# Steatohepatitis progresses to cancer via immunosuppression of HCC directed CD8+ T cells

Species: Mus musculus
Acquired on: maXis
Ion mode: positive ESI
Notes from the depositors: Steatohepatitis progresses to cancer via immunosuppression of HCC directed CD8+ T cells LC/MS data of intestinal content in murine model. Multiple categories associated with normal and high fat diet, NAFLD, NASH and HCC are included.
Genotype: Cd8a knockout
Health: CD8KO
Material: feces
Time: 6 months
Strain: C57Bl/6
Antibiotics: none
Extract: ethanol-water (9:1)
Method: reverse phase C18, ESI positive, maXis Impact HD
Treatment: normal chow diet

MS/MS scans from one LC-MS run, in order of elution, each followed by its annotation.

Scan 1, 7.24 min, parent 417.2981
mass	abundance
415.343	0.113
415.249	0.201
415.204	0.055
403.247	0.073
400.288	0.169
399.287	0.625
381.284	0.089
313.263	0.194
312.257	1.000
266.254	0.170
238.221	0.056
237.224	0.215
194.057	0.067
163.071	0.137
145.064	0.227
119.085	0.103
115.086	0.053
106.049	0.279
C21H41N2O6+; most likely C21H40N2O6 as [M+H]+. No structure assigned. (p = 0.94).
Peak assignments: 106.049 C3H8NO3+; 119.085 C9H11+; 163.071 C5H11N2O4+; 237.224 C16H29O+ loss of C5H12N2O5; 312.257 C18H34NO3+ loss of C3H7NO3; 399.287 C21H39N2O5+ loss of H2O
Possible structures for C21H40N2O6 [M+H]+ (probability): CCCCCCCCCCCCCC(O)CC(=O)NCC(=O)NC(CO)C(=O)O (in silico), p=0.20; CC(C)CCCCCCCCCCC(O)CC(=O)NCC(=O)NC(CO)C(=O)O (in silico), p=0.04; something else, p=0.76

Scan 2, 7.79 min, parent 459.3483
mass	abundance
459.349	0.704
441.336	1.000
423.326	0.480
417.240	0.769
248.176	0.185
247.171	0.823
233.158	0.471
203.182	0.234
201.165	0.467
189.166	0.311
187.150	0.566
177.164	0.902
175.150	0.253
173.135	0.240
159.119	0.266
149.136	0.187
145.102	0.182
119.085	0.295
The ion is C29H47O4+. Likely class: Prenol lipids. (p = 1.00).
Peak assignments: 119.085 C9H11+; 145.102 C11H13+; 159.119 C12H15+; 173.135 C13H17+; 175.150 C13H19+; 177.164 C13H21+; 187.150 C14H19+; 189.166 C14H21+; 201.165 C15H21+; 203.182 C15H23+; 247.171 C16H23O2+; 423.326 C29H43O2+ loss of 2 H2O; 441.336 C29H45O3+ loss of H2O; 459.349 C29H47O4+ (precursor)

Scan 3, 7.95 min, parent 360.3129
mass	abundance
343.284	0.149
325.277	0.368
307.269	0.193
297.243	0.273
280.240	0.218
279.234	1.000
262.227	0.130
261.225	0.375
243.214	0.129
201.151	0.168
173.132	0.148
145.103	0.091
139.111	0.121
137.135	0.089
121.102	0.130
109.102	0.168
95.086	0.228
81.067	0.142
The ion is C20H42NO4+. (p = 0.99).
Peak assignments: 95.086 C7H11+; 109.102 C8H13+; 121.102 C9H13+; 137.135 C10H17+; 139.111 C9H15O+; 145.103 C11H13+; 173.132 C13H17+ loss of C7H25NO4; 201.151 C11H21O3+ loss of C9H21NO; 261.225 C18H29O+ loss of C2H13NO3; 279.234 C18H31O2+ loss of C2H11NO2; 297.243 C18H33O3+ loss of C2H9NO; 325.277 C20H37O3+ loss of H2O + NH3; 343.284 C20H39O4+ loss of NH3

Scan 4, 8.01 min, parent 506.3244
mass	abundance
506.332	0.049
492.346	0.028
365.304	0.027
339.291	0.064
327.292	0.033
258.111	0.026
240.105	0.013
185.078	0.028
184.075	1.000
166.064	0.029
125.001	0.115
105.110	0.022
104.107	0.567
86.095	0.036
[M+H]+ of LPC 17:2, C25H48NO7P (rule-based lipid annotation).
Peak assignments: 104.107 C5H14NO+; 125.001 C2H6O4P+; 339.291 C21H39O3+ loss of C4H10NO4P; 506.332 C25H49NO7P+ (precursor)

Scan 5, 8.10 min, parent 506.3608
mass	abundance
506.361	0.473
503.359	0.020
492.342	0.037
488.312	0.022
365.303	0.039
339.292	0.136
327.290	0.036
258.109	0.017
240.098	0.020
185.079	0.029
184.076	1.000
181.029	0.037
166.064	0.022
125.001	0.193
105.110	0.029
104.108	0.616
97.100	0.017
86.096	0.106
[M+H]+ of LPC O-18:2, C26H52NO6P. (p = 0.93).
Peak assignments: 86.096 C5H12N+; 104.108 C5H14NO+; 125.001 C2H6O4P+; 339.292 C21H39O3+ loss of C5H14NO3P; 506.361 C26H53NO6P+ (precursor)

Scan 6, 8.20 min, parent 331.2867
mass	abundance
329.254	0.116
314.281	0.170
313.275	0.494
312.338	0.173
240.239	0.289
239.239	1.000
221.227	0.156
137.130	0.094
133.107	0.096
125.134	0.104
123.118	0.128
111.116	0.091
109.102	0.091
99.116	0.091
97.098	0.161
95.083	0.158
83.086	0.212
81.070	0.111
The ion is C19H39O4+. (p = 0.96).
Peak assignments: 81.070 C6H9+; 83.086 C6H11+; 99.116 C7H15+; 109.102 C8H13+; 111.116 C8H15+; 123.118 C9H15+; 125.134 C9H17+; 221.227 C16H29+ loss of C3H10O4; 239.239 C16H31O+ loss of C3H8O3; 313.275 C19H37O3+ loss of H2O

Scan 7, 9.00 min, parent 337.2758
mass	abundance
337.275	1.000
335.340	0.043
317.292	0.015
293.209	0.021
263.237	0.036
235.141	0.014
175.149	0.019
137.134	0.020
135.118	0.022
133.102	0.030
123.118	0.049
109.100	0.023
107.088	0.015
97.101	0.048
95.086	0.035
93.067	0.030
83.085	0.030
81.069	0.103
The ion is C21H37O3+. (p = 0.97).
Peak assignments: 81.069 C6H9+; 83.085 C6H11+; 95.086 C7H11+; 97.101 C7H13+; 123.118 C9H15+; 133.102 C10H13+; 135.118 C10H15+; 137.134 C10H17+; 175.149 C13H19+ loss of C8H18O3; 263.237 C18H31O+ loss of C3H6O2; 337.275 C21H37O3+ (precursor)
Possible structures for C21H36O3 [M+H]+ (probability): Pregnanetriol, CC(O)C1(O)CCC2C3CCC4CC(O)CCC4(C)C3CCC21C, p=0.26; oxiran-2-ylmethyl (9Z,12Z)-octadeca-9,12-dienoate, CCCCCC=CCC=CCCCCCCCC(=O)OCC1CO1, p=0.06; methyl (5Z,14Z)-18-(oxiran-2-yl)octadeca-5,14-dienoate, COC(=O)CCCC=CCCCCCCCC=CCCCC1CO1, p=0.04; something else, p=0.64

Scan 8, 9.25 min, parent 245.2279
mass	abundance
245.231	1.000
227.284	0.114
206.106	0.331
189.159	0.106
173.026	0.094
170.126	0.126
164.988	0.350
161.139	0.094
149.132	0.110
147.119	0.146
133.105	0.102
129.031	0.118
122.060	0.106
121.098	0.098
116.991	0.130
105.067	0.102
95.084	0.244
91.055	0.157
Unassigned.

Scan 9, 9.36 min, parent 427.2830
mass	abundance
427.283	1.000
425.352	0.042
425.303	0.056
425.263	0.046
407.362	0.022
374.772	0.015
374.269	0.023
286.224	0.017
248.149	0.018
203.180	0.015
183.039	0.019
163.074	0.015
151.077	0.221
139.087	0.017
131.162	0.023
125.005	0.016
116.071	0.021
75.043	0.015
The ion is C25H40NaO4+. This ion alone may not settle the call. (p = 0.92).
Peak assignments: 151.077 C9H11O2+; 163.074 C8H12NaO2+; 203.180 C15H23+; 427.283 C25H40NaO4+ (precursor)

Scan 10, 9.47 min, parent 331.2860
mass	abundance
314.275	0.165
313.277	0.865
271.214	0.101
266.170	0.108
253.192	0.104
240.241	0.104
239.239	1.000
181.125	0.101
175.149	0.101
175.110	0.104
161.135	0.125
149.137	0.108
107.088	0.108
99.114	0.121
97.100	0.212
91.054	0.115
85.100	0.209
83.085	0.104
The ion is C19H39O4+. (p = 0.97).
Peak assignments: 83.085 C6H11+; 85.100 C6H13+; 91.054 C7H7+; 107.088 C8H11+; 175.149 C13H19+ loss of C6H20O4; 181.125 C11H17O2+ loss of C8H22O2; 239.239 C16H31O+ loss of C3H8O3; 313.277 C19H37O3+ loss of H2O

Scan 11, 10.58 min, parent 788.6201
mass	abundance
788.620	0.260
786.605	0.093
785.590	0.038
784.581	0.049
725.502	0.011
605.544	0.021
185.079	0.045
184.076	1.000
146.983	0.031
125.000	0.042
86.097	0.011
C44H87NO8P+; most likely C44H86NO8P as [M+H]+. No structure assigned. (p = 0.97).
Peak assignments: 125.000 C2H6O4P+; 788.620 C44H87NO8P+ (precursor)
